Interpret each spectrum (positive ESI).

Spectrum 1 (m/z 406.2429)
227.1635 100 (C13H23O3+)
133.1011 67 (C10H13+)
147.1167 59 (C11H15+)
209.1533 52 (C13H21O2+)
109.0649 45 (C7H9O+)
191.1425 44 (C13H19O+)
121.1011 38 (C9H13+)
95.0495 35 (C6H7O+)
107.0857 31 (C8H11+)
173.1321 30 (C13H17+)
C19H36NO8+; most likely C19H32O8 as [M+NH4]+. No structure assigned. Confidence 0.95. Collision energy 27.5.

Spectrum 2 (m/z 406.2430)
209.1532 100 (C13H21O2+)
167.1427 45 (C11H19O+)
55.0550 41 (C4H7+)
151.1116 37 (C10H15O+)
83.0860 30 (C6H11+)
83.0496 23 (C5H7O+)
107.0857 17 (C8H11+)
109.1013 16 (C8H13+)
121.1012 16 (C9H13+)
259.1105 14
C19H36NO8+; most likely C19H32O8 as [M+NH4]+. No structure assigned. Confidence 0.97. Collision energy 27.5.

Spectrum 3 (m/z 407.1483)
257.0801 100 (C15H13O4+)
107.0493 56 (C7H7O+)
407.1468 6 (C24H23O6+ precursor)
241.0485 4
169.0648 3
225.0535 3
197.0596 3
151.0390 3
79.0545 2
165.0546 2
Composition C24H23O6+; not identified further. Confidence 0.93. Collision energy 27.5.

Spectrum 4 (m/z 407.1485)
257.0803 100 (C15H13O4+)
107.0494 57 (C7H7O+)
407.1498 7 (C24H23O6+ precursor)
197.0600 5 (C13H9O2+)
241.0481 5
91.0546 3
105.0699 3
137.0595 3
151.0387 3
81.0704 2
Composition C24H23O6+; not identified further. Confidence 0.93. Collision energy 27.5.

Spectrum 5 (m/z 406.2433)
209.1533 100 (C13H21O2+)
167.1427 42 (C11H19O+)
55.0550 41 (C4H7+)
151.1115 34 (C10H15O+)
83.0860 31 (C6H11+)
83.0496 20 (C5H7O+)
109.1014 15 (C8H13+)
107.0857 12 (C8H11+)
111.0807 8 (C7H11O+)
85.0653 7 (C5H9O+)
C19H36NO8+; most likely C19H32O8 as [M+NH4]+. No structure assigned. Confidence 0.98. Collision energy 27.5.

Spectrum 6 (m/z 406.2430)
209.1532 100 (C13H21O2+)
133.1010 52 (C10H13+)
121.1011 47 (C9H13+)
109.0649 43 (C7H9O+)
109.1014 40 (C8H13+)
107.0857 39 (C8H11+)
173.1322 35 (C13H17+)
167.1429 32 (C11H19O+)
131.0854 29 (C10H11+)
55.0550 28 (C4H7+)
C19H36NO8+; most likely C19H32O8 as [M+NH4]+. No structure assigned. Class: Prenol lipids. Confidence 0.96. Collision energy 27.5.

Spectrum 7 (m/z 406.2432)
167.1063 100 (C10H15O2+)
209.1532 92 (C13H21O2+)
121.1012 79 (C9H13+)
123.1168 66 (C9H15+)
227.1635 63 (C13H23O3+)
107.0857 55 (C8H11+)
123.0804 53 (C8H11O+)
93.0702 51 (C7H9+)
81.0704 39 (C6H9+)
85.0289 37 (C4H5O2+)
C19H36NO8+; most likely C19H32O8 as [M+NH4]+. No structure assigned. Confidence 0.98. Collision energy 27.5.

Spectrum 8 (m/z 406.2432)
209.1534 100 (C13H21O2+)
167.1428 50 (C11H19O+)
55.0550 37 (C4H7+)
151.1116 33 (C10H15O+)
83.0497 32 (C5H7O+)
83.0860 27 (C6H11+)
109.1014 18 (C8H13+)
107.0857 12 (C8H11+)
81.0705 8 (C6H9+)
125.0964 8 (C8H13O+)
C19H36NO8+; most likely C19H32O8 as [M+NH4]+. No structure assigned. Confidence 0.99. Collision energy 27.5.

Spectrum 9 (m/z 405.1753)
147.0804 100 (C10H11O+)
207.1013 94 (C12H15O3+)
119.0856 79 (C9H11+)
129.0699 57 (C10H9+)
91.0547 49 (C7H7+)
189.0908 44 (C12H13O2+)
143.0856 44 (C11H11+)
83.0497 43 (C5H7O+)
105.0702 42 (C8H9+)
81.0340 39 (C5H5O+)
C18H29O10+; most likely C18H28O10 as [M+H]+. No structure assigned. Confidence 0.98. Collision energy 27.5.

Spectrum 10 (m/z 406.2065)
209.1169 100 (C12H17O3+)
181.0855 27 (C10H13O3+)
194.0935 24 (C11H14O3+•)
178.0985 20 (C11H14O2+•)
168.0777 10
179.0698 9 (C10H11O3+)
166.0620 6
163.0751 6 (C10H11O2+)
151.0750 6 (C9H11O2+)
177.0909 5 (C11H13O2+)
C18H32NO9+; most likely C18H28O9 as [M+NH4]+. No structure assigned. Confidence 0.94. Collision energy 27.5.

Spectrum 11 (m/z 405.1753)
147.0804 100 (C10H11O+)
207.1013 94 (C12H15O3+)
119.0856 79 (C9H11+)
129.0699 57 (C10H9+)
91.0547 49 (C7H7+)
189.0908 44 (C12H13O2+)
143.0856 44 (C11H11+)
83.0497 43 (C5H7O+)
105.0702 42 (C8H9+)
81.0340 39 (C5H5O+)
C18H29O10+; most likely C18H28O10 as [M+H]+. No structure assigned. Confidence 0.98. Collision energy 27.5.

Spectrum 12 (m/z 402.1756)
205.0857 100 (C12H13O3+)
159.0803 54 (C11H11O+)
187.0751 40 (C12H11O2+)
133.0647 28 (C9H9O+)
135.0803 25 (C9H11O+)
131.0855 20 (C10H11+)
176.0465 13 (C10H8O3+•)
223.0958 11 (C12H15O4+)
91.0546 9 (C7H7+)
141.0699 9 (C11H9+)
C18H28NO9+; most likely C18H24O9 as [M+NH4]+. No structure assigned. Confidence 0.95. Collision energy 27.5.

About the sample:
Study organism: Cercis glabra
MS platform: Q Exactive
Study: Reference metabolome of Cercis glabra, several tissues, redundant spectra removed
